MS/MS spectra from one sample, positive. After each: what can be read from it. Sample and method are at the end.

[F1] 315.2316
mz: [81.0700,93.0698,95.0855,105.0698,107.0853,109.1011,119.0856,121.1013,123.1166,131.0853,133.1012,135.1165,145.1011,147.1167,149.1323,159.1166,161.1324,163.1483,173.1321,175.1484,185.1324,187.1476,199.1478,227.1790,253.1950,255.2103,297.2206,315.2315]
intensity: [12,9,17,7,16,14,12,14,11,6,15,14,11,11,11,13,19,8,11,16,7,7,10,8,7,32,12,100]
label: ["C6H9+","C7H9+","C7H11+","C8H9+","C8H11+","C8H13+","C9H11+","C9H13+","C9H15+","C10H11+","C10H13+","C10H15+","C11H13+","C11H15+","C11H17+","C12H15+","C12H17+","C12H19+","C13H17+","C13H19+","C14H17+","C14H19+","C15H19+","C17H23+ loss of C4H8O2",null,"C19H27+ loss of C2H4O2","C21H29O+ loss of H2O","C21H31O2+ precursor"]
Result: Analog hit: Androsterone | CC12CCC3C(CCC4CC(O)CCC43C)C1CCC2=O | [M+H-H2O]+ | delta +42.0106 | +C2H2O. (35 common, 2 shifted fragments) That gives C21H31O2+. Suggests an acetyl group added. The link is tentative. Retention time: 4.3 min.

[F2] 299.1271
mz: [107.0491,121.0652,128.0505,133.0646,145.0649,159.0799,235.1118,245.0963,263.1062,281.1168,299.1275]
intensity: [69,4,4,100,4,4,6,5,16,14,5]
label: ["C7H7O+ from *Cc1cccc(O)c1","C8H9O+",null,"C9H9O+","C10H9O+","C11H11O+","C17H15O+ loss of CH2O2 + H2O","C18H13O+ loss of 3 H2O","C18H15O2+ loss of 2 H2O","C18H17O3+ loss of H2O","C18H19O4+ precursor"]
Result: Enterolactone, C18H18O4, [M+H]+, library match (level 2). SMILES C1(=O)OCC(Cc2cccc(O)c2)C1Cc1cccc(O)c1. Retention time: 4.3 min.

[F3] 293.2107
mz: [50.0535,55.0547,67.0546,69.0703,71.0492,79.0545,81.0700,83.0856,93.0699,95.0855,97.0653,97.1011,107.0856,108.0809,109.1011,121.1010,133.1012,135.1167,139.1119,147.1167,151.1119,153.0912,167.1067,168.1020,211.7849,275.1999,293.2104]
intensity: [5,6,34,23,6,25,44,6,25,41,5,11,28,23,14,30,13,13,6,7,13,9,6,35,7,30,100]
label: [null,"C4H7+","C5H7+","C5H9+","C4H7O+","C6H7+","C6H9+","C6H11+","C7H9+","C7H11+","C6H9O+","C7H13+","C8H11+",null,"C8H13+","C9H13+","C10H13+","C10H15+","C9H15O+","C11H15+","C10H15O+","C9H13O2+","C10H15O2+",null,null,"C18H27O2+ loss of H2O","C18H29O3+ precursor"]
Result: The ion is C18H29O3+. Confidence 1.00. Retention time: 4.3 min.

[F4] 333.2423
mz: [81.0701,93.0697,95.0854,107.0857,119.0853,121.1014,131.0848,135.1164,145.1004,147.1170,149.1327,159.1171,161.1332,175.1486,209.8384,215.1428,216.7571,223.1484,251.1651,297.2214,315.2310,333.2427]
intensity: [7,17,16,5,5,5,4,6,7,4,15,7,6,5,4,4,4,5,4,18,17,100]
label: ["C6H9+","C7H9+","C7H11+","C8H11+","C9H11+","C9H13+","C10H11+","C10H15+","C11H13+","C11H15+","C11H17+","C12H15+","C12H17+","C13H19+",null,"C15H19O+",null,null,"C15H23O3+ loss of C6H10","C21H29O+ loss of 2 H2O","C21H31O2+ loss of H2O","C21H33O3+ precursor"]
Result: Ion C21H33O3+, likely [M+H]+ of C21H32O3; structure open. Confidence 0.90. Retention time: 4.3 min.
Structure candidates for C21H32O3 [M+H]+, most likely first: 21-Hydroxypregnenolone, CC12CCC(O)CC1=CCC1C2CCC2(C)C(C(=O)CO)CCC12 0.27; Alfaxalone, CC(=O)C1CCC2C3CCC4CC(O)CCC4(C)C3C(=O)CC12C 0.14; CC(=O)C1=CCC2C3CCC4CC(O)C(O)CC4(C)C3CCC12C 0.14; oxymetholone, CC12CC(=CO)C(=O)CC1CCC1C2CCC2(C)C1CCC2(C)O 0.09; CC12CC(=O)C3C(CCC4CCCCC43C)C1CCC2C(=O)CO 0.04; none of these 0.32

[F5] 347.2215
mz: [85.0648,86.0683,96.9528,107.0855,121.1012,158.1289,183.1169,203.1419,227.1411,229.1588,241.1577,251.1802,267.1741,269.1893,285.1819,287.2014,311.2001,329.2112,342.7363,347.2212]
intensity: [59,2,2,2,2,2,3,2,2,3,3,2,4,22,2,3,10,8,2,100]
label: ["C5H9O+",null,null,"C8H11+",null,null,"C14H15+",null,null,"C16H21O+","C17H21O+",null,"C19H23O+ loss of C2H8O3","C19H25O+ loss of C2H6O3",null,"C19H27O2+ loss of C2H4O2","C21H27O2+ loss of 2 H2O","C21H29O3+ loss of H2O",null,"C21H31O4+ precursor"]
Result: Ion C21H31O4+, likely [M+H]+ of C21H30O4; structure open. Confidence 0.97. Retention time: 4.4 min.
Structure candidates for C21H30O4 [M+H]+, most likely first: CC(=O)C1CCC2C3=CC(=O)C4CC(O)CCC4(C)C3C(O)CC12C 0.11; CC(=O)C1CCC2C3=CC(=O)C4CC(O)C(O)CC4(C)C3CCC12C 0.06; CC(=O)C1CCC2C3C(=O)C=C4CC(O)CCC4(C)C3C(O)CC12C 0.05; CC(=O)C1CCC2C3CC(O)C4=CC(=O)CC(O)C4(C)C3CCC12C 0.04; none of these 0.74

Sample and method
Source: Rattus norvegicus
Instrument: Q Exactive
Study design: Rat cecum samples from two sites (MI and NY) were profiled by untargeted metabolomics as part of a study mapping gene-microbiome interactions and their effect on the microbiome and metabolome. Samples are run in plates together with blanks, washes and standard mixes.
Setting: site MI
Material: cecum
Method: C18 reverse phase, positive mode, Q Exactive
Extract: 50% MeOH
Dataset: CMI - SEED - Cecum Metabolomics
Keywords: rat, cecum, SEED, CMI
Accession: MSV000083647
